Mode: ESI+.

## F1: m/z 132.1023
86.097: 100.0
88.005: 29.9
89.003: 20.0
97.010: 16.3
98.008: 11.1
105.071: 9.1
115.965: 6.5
Likely formula C6H13NO2 ([M+H]+, ion C6H14NO2+). RT 998 s.
Ranked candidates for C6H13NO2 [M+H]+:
Leucine, CC(C)CC(N)C(=O)O, p=13%
Isoleucine, CCC(C)C(N)C(=O)O, p=6%
Norleucine, CCCCC(N)C(=O)O, p=4%
other, p=77%
Peaks:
86.097 = C5H12N+ (loss of CH2O2)

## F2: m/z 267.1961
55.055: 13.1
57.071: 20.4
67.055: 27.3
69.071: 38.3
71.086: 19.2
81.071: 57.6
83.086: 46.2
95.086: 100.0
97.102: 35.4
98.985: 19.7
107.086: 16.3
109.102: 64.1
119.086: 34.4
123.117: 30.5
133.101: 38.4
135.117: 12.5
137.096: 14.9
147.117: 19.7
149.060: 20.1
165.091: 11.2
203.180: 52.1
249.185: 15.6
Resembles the [M+H]+ spectrum of FA 18:2;O (m/z 297.2424); the precursor differs by -C2H6. (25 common, 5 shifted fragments) Likely C16H26O3, observed as [M+H]+. The scaffold is a hypothesis. RT 999 s.
Peaks:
249.185 = C16H25O2+ (loss of H2O)
147.117 = C11H15+
135.117 = C10H15+
133.101 = C10H13+
123.117 = C9H15+
119.086 = C9H11+
109.102 = C8H13+
107.086 = C8H11+
97.102 = C7H13+
95.086 = C7H11+
83.086 = C6H11+
81.071 = C6H9+
71.086 = C5H11+
69.071 = C5H9+
67.055 = C5H7+
57.071 = C4H9+
55.055 = C4H7+

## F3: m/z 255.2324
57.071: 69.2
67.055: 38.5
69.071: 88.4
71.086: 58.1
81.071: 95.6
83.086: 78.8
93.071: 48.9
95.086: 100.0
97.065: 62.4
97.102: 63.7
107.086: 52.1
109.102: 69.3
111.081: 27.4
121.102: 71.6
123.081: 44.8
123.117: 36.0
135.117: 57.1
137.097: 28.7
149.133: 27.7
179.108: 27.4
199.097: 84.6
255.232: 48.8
The ion is C16H31O2+. Likely class: Fatty Acyls. RT 995 s.
Peaks:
255.232 = C16H31O2+ (precursor)
137.097 = C9H13O+
135.117 = C10H15+
123.117 = C9H15+
123.081 = C8H11O+
121.102 = C9H13+
111.081 = C7H11O+
109.102 = C8H13+
107.086 = C8H11+
97.102 = C7H13+
97.065 = C6H9O+
95.086 = C7H11+
93.071 = C7H9+
83.086 = C6H11+
81.071 = C6H9+
71.086 = C5H11+
69.071 = C5H9+
67.055 = C5H7+
57.071 = C4H9+

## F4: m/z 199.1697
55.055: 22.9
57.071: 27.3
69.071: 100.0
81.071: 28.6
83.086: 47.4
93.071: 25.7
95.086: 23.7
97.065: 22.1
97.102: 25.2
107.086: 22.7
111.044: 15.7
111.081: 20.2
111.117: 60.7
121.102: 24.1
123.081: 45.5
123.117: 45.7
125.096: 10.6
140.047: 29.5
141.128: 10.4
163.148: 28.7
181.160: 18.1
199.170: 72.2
Likely formula C12H22O2 ([M+H]+, ion C12H23O2+). RT 998 s.
Ranked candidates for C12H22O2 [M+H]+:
5-Dodecanolide, CCCCCCCC1CCCC(=O)O1, p=17%
Allyl nonanoate, C=CCOC(=O)CCCCCCCC, p=4%
CCCCCC=CCOC(=O)C(C)C (in silico), p=3%
other, p=76%
Peaks:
199.170 = C12H23O2+ (precursor)
181.160 = C12H21O+ (loss of H2O)
163.148 = C12H19+ (loss of 2 H2O)
141.128 = C9H17O+ (loss of C3H6O)
125.096 = C8H13O+ (loss of C4H10O)
123.117 = C9H15+ (loss of C3H8O2)
121.102 = C9H13+ (loss of C3H10O2)
111.117 = C8H15+ (loss of C4H8O2)
111.081 = C7H11O+ (loss of C5H12O)
107.086 = C8H11+ (loss of C4H12O2)
97.102 = C7H13+
97.065 = C6H9O+
95.086 = C7H11+
93.071 = C7H9+
83.086 = C6H11+
81.071 = C6H9+
69.071 = C5H9+
57.071 = C4H9+
55.055 = C4H7+

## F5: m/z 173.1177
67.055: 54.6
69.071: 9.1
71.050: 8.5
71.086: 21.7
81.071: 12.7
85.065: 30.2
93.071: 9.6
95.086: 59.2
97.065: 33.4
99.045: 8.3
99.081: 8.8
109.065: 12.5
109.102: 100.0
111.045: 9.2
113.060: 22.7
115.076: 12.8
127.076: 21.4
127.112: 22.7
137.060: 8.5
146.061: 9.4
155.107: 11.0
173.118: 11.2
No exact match. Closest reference: FA 9:2 ([M+H]+ 155.1067), shifted by +18.0106 (+H2O). (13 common, 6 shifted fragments) Ion formula C9H17O3+. The scaffold is a hypothesis. RT 994 s.
Peaks:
173.118 = C9H17O3+ (precursor)
155.107 = C9H15O2+ (loss of H2O)
127.112 = C8H15O+ (loss of CH2O2)
127.076 = C7H11O2+ (loss of C2H6O)
115.076 = C6H11O2+ (loss of C3H6O)
113.060 = C6H9O2+ (loss of C3H8O)
109.102 = C8H13+ (loss of CH2O2 + H2O)
109.065 = C7H9O+ (loss of C2H8O2)
99.081 = C6H11O+ (loss of C3H6O2)
99.045 = C5H7O2+ (loss of C4H10O)
97.065 = C6H9O+ (loss of C3H8O2)
95.086 = C7H11+ (loss of C2H6O3)
93.071 = C7H9+ (loss of C2H8O3)
85.065 = C5H9O+ (loss of C4H8O2)
81.071 = C6H9+ (loss of C3H8O3)
71.050 = C4H7O+
69.071 = C5H9+
67.055 = C5H7+

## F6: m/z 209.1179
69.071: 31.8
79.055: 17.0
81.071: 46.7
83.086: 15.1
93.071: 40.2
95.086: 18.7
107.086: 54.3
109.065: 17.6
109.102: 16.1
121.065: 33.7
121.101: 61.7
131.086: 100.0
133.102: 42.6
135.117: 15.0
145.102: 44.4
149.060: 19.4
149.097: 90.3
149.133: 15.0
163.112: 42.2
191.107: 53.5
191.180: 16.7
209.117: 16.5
The ion is C12H17O3+. RT 997 s.
Peaks:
209.117 = C12H17O3+ (precursor)
191.107 = C12H15O2+ (loss of H2O)
163.112 = C11H15O+ (loss of CH2O2)
149.097 = C10H13O+ (loss of C2H4O2)
149.060 = C9H9O2+ (loss of C3H8O)
145.102 = C11H13+ (loss of CH2O2 + H2O)
135.117 = C10H15+ (loss of C2H2O3)
133.102 = C10H13+ (loss of C2H4O3)
131.086 = C10H11+ (loss of C2H6O3)
121.101 = C9H13+ (loss of C3H4O3)
121.065 = C8H9O+ (loss of C4H8O2)
109.102 = C8H13+
109.065 = C7H9O+
107.086 = C8H11+
95.086 = C7H11+
93.071 = C7H9+
83.086 = C6H11+
81.071 = C6H9+
79.055 = C6H7+
69.071 = C5H9+

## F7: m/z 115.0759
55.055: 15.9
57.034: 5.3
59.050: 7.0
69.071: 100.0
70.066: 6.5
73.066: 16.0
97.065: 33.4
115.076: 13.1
Likely formula C6H10O2 ([M+H]+, ion C6H11O2+). RT 1000 s.
Peaks:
115.076 = C6H11O2+ (precursor)
97.065 = C6H9O+ (loss of H2O)
73.066 = C4H9O+ (loss of C2H2O)
69.071 = C5H9+ (loss of CH2O2)
59.050 = C3H7O+ (loss of C3H4O)
57.034 = C3H5O+ (loss of C3H6O)
55.055 = C4H7+ (loss of C2H4O2)

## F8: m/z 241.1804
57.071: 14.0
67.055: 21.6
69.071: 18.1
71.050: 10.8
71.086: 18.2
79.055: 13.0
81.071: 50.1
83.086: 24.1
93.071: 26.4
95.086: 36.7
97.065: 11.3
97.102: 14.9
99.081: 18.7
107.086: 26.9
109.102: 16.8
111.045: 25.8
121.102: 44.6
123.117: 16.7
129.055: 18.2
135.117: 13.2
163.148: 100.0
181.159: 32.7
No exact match. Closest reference: 12-Hydroxy lauric acid, O=C(O)CCCCCCCCCCCO ([M+H-H2O]+ 199.1693), shifted by +42.0106 (+C2H2O). (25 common, 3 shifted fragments) That gives C14H25O3+. Suggests an acetyl group added. Treat the relationship as a lead only. RT 1000 s.
Peaks:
181.159 = C12H21O+ (loss of C2H4O2)
163.148 = C12H19+ (loss of C2H6O3)
135.117 = C10H15+
123.117 = C9H15+
121.102 = C9H13+
109.102 = C8H13+
107.086 = C8H11+
99.081 = C6H11O+
97.102 = C7H13+
97.065 = C6H9O+
95.086 = C7H11+
93.071 = C7H9+
83.086 = C6H11+
81.071 = C6H9+
79.055 = C6H7+
71.086 = C5H11+
71.050 = C4H7O+
69.071 = C5H9+
67.055 = C5H7+
57.071 = C4H9+

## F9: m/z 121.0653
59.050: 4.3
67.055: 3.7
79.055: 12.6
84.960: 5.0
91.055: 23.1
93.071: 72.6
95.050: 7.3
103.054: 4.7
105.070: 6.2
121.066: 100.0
The ion is C8H9O+. RT 995 s.
Peaks:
121.066 = C8H9O+ (precursor)
103.054 = C8H7+ (loss of H2O)
95.050 = C6H7O+ (loss of C2H2)
93.071 = C7H9+ (loss of CO)
91.055 = C7H7+ (loss of CH2O)
79.055 = C6H7+ (loss of C2H2O)
67.055 = C5H7+ (loss of C3H2O)

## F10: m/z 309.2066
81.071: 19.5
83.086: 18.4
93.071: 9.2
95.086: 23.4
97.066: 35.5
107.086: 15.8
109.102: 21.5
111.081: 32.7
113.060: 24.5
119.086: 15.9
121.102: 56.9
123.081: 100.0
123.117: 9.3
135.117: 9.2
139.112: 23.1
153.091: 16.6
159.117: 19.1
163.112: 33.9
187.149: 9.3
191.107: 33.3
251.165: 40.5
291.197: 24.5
The ion is C18H29O4+. RT 996 s.
Peaks:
291.197 = C18H27O3+ (loss of H2O)
251.165 = C15H23O3+ (loss of C3H6O)
191.107 = C12H15O2+
187.149 = C14H19+
163.112 = C11H15O+
159.117 = C12H15+
153.091 = C9H13O2+
139.112 = C9H15O+
135.117 = C10H15+
123.117 = C9H15+
123.081 = C8H11O+
121.102 = C9H13+
119.086 = C9H11+
113.060 = C6H9O2+
111.081 = C7H11O+
109.102 = C8H13+
107.086 = C8H11+
97.066 = C6H9O+
95.086 = C7H11+
93.071 = C7H9+
83.086 = C6H11+
81.071 = C6H9+

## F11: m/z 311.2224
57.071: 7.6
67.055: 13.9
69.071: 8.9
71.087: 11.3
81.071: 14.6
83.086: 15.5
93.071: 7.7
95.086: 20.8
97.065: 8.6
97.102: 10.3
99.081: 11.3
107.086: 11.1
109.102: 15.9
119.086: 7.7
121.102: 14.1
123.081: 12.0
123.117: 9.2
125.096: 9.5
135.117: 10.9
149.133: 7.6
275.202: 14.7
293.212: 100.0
The ion is C18H31O4+. RT 996 s.
Peaks:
293.212 = C18H29O3+ (loss of H2O)
275.202 = C18H27O2+ (loss of 2 H2O)
149.133 = C11H17+
135.117 = C10H15+
125.096 = C8H13O+
123.117 = C9H15+
123.081 = C8H11O+
121.102 = C9H13+
119.086 = C9H11+
109.102 = C8H13+
107.086 = C8H11+
99.081 = C6H11O+
97.102 = C7H13+
97.065 = C6H9O+
95.086 = C7H11+
93.071 = C7H9+
83.086 = C6H11+
81.071 = C6H9+
71.087 = C5H11+
69.071 = C5H9+
67.055 = C5H7+
57.071 = C4H9+

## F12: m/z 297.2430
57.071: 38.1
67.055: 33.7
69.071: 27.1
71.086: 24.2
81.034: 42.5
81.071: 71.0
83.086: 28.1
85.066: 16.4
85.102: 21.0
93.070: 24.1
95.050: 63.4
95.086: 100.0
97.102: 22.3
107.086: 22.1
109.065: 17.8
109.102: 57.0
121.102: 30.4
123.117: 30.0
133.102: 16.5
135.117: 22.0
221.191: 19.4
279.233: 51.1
The ion is C18H33O3+. RT 999 s.
Peaks:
279.233 = C18H31O2+ (loss of H2O)
221.191 = C15H25O+ (loss of C3H8O2)
135.117 = C10H15+
133.102 = C10H13+
123.117 = C9H15+
121.102 = C9H13+
109.102 = C8H13+
109.065 = C7H9O+
107.086 = C8H11+
97.102 = C7H13+
95.086 = C7H11+
95.050 = C6H7O+
93.070 = C7H9+
85.102 = C6H13+
85.066 = C5H9O+
83.086 = C6H11+
81.071 = C6H9+
81.034 = C5H5O+
71.086 = C5H11+
69.071 = C5H9+
67.055 = C5H7+
57.071 = C4H9+

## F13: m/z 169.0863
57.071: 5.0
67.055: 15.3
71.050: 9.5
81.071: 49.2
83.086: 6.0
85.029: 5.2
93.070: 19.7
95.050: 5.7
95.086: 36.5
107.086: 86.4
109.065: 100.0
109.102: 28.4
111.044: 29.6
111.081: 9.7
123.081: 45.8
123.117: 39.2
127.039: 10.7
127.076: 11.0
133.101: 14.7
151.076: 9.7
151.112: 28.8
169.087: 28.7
Likely formula C9H12O3 ([M+H]+, ion C9H13O3+). RT 997 s.
Peaks:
169.087 = C9H13O3+ (precursor)
151.076 = C9H11O2+ (loss of H2O)
127.076 = C7H11O2+ (loss of C2H2O)
127.039 = C6H7O3+ (loss of C3H6)
123.081 = C8H11O+ (loss of CH2O2)
111.081 = C7H11O+ (loss of C2H2O2)
111.044 = C6H7O2+ (loss of C3H6O)
109.065 = C7H9O+ (loss of C2H4O2)
107.086 = C8H11+ (loss of CH2O3)
95.086 = C7H11+ (loss of C2H2O3)
95.050 = C6H7O+ (loss of C3H6O2)
93.070 = C7H9+ (loss of C2H4O3)
85.029 = C4H5O2+ (loss of C5H8O)
83.086 = C6H11+ (loss of C3H2O3)
81.071 = C6H9+ (loss of C3H4O3)
71.050 = C4H7O+ (loss of C5H6O2)
67.055 = C5H7+
57.071 = C4H9+

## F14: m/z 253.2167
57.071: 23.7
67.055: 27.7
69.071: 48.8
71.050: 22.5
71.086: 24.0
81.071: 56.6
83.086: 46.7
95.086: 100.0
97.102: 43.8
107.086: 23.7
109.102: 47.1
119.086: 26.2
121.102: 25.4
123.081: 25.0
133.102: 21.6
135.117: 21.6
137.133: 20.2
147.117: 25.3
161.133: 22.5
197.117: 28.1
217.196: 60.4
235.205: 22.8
The ion is C16H29O2+. Likely class: Fatty Acyls. RT 996 s.
Peaks:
217.196 = C16H25+ (loss of 2 H2O)
137.133 = C10H17+
135.117 = C10H15+
133.102 = C10H13+
123.081 = C8H11O+
121.102 = C9H13+
119.086 = C9H11+
109.102 = C8H13+
107.086 = C8H11+
97.102 = C7H13+
95.086 = C7H11+
83.086 = C6H11+
81.071 = C6H9+
71.086 = C5H11+
71.050 = C4H7O+
69.071 = C5H9+
67.055 = C5H7+
57.071 = C4H9+

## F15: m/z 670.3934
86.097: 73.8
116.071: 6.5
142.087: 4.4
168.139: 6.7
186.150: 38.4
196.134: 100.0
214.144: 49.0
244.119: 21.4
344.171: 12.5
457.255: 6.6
Likely formula C33H55N3O11 ([M+H]+, ion C33H56N3O11+). Likely class: Peptidomimetics. RT 996 s.
Ranked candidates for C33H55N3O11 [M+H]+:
CC(C)C1OC(=O)C(C(C)C)N(C)C(=O)C(C(C)C)OC(=O)C(C(C)C(=O)O)N(C)C(=O)C(C(C)C)OC(=O)C(C(C)C)N(C)C1=O (in silico), p=18%
other, p=82%
Peaks:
457.255 = C22H37N2O8+
344.171 = C16H26NO7+
244.119 = C11H18NO5+
214.144 = C11H20NO3+
196.134 = C11H18NO2+
186.150 = C10H20NO2+
168.139 = C10H18NO+
142.087 = C7H12NO2+
116.071 = C5H10NO2+
86.097 = C5H12N+

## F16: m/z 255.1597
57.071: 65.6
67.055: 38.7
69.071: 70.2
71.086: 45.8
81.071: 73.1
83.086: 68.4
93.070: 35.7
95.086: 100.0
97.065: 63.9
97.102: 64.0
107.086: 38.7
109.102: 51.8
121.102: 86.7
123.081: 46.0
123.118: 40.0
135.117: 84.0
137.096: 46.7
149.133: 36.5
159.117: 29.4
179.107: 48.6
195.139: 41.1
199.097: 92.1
The ion is C14H23O4+. RT 996 s.
Peaks:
199.097 = C10H15O4+ (loss of C4H8)
195.139 = C12H19O2+ (loss of C2H4O2)
179.107 = C11H15O2+ (loss of C3H8O2)
159.117 = C12H15+ (loss of C2H8O4)
149.133 = C11H17+
137.096 = C9H13O+
135.117 = C10H15+
123.118 = C9H15+
123.081 = C8H11O+
121.102 = C9H13+
109.102 = C8H13+
107.086 = C8H11+
97.102 = C7H13+
97.065 = C6H9O+
95.086 = C7H11+
93.070 = C7H9+
83.086 = C6H11+
81.071 = C6H9+
71.086 = C5H11+
69.071 = C5H9+
67.055 = C5H7+
57.071 = C4H9+

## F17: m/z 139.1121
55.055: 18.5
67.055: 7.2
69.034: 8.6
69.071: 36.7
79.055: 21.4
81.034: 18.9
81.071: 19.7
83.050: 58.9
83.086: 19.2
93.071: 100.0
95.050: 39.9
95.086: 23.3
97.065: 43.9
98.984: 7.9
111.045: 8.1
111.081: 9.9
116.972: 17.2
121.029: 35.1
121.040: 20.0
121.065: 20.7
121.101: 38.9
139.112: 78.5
The ion is C9H15O+. RT 995 s.
Peaks:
139.112 = C9H15O+ (precursor)
121.101 = C9H13+ (loss of H2O)
111.081 = C7H11O+ (loss of C2H4)
97.065 = C6H9O+ (loss of C3H6)
95.086 = C7H11+ (loss of C2H4O)
95.050 = C6H7O+ (loss of C3H8)
93.071 = C7H9+ (loss of C2H6O)
83.086 = C6H11+ (loss of C3H4O)
83.050 = C5H7O+ (loss of C4H8)
81.071 = C6H9+ (loss of C3H6O)
81.034 = C5H5O+ (loss of C4H10)
79.055 = C6H7+ (loss of C3H8O)
69.071 = C5H9+ (loss of C4H6O)
69.034 = C4H5O+ (loss of C5H10)
67.055 = C5H7+ (loss of C4H8O)
55.055 = C4H7+ (loss of C5H8O)

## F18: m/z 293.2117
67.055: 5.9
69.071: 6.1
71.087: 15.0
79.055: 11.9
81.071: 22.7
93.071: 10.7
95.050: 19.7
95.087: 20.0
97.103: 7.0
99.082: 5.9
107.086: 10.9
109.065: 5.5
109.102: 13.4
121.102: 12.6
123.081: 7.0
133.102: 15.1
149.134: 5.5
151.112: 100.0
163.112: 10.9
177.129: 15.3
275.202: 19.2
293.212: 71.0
The ion is C18H29O3+. RT 999 s.
Peaks:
293.212 = C18H29O3+ (precursor)
275.202 = C18H27O2+ (loss of H2O)
177.129 = C12H17O+
163.112 = C11H15O+
151.112 = C10H15O+
149.134 = C11H17+
133.102 = C10H13+
123.081 = C8H11O+
121.102 = C9H13+
109.102 = C8H13+
109.065 = C7H9O+
107.086 = C8H11+
99.082 = C6H11O+
97.103 = C7H13+
95.087 = C7H11+
95.050 = C6H7O+
93.071 = C7H9+
81.071 = C6H9+
79.055 = C6H7+
71.087 = C5H11+
69.071 = C5H9+
67.055 = C5H7+

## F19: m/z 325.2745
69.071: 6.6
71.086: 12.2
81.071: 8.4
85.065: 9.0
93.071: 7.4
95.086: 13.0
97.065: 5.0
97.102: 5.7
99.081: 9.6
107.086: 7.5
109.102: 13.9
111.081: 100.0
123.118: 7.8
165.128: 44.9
Likely formula C20H36O3 ([M+H]+, ion C20H37O3+). RT 1000 s.
Peaks:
165.128 = C11H17O+
123.118 = C9H15+
111.081 = C7H11O+
109.102 = C8H13+
107.086 = C8H11+
99.081 = C6H11O+
97.102 = C7H13+
97.065 = C6H9O+
95.086 = C7H11+
93.071 = C7H9+
85.065 = C5H9O+
81.071 = C6H9+
71.086 = C5H11+
69.071 = C5H9+

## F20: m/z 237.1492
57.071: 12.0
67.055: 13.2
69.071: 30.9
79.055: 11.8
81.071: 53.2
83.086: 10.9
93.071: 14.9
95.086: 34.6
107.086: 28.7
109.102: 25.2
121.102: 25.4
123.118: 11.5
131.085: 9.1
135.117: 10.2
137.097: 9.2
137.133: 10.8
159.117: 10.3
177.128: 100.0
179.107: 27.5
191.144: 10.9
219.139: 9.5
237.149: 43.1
The ion is C14H21O3+. RT 999 s.
Peaks:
237.149 = C14H21O3+ (precursor)
219.139 = C14H19O2+ (loss of H2O)
191.144 = C13H19O+ (loss of CH2O2)
179.107 = C11H15O2+ (loss of C3H6O)
177.128 = C12H17O+ (loss of C2H4O2)
159.117 = C12H15+ (loss of C2H6O3)
137.133 = C10H17+
137.097 = C9H13O+
135.117 = C10H15+
131.085 = C10H11+
123.118 = C9H15+
121.102 = C9H13+
109.102 = C8H13+
107.086 = C8H11+
95.086 = C7H11+
93.071 = C7H9+
83.086 = C6H11+
81.071 = C6H9+
79.055 = C6H7+
69.071 = C5H9+
67.055 = C5H7+
57.071 = C4H9+

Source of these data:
Source: Mus musculus
Acquired on: Q-Exactive
Study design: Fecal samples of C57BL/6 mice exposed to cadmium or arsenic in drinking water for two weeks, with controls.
Medium: drinking water
Time: 2 weeks exposure
Strain: C57BL/6
Method: nanoLC Q-Exactive positive DDA
Material: feces
Project: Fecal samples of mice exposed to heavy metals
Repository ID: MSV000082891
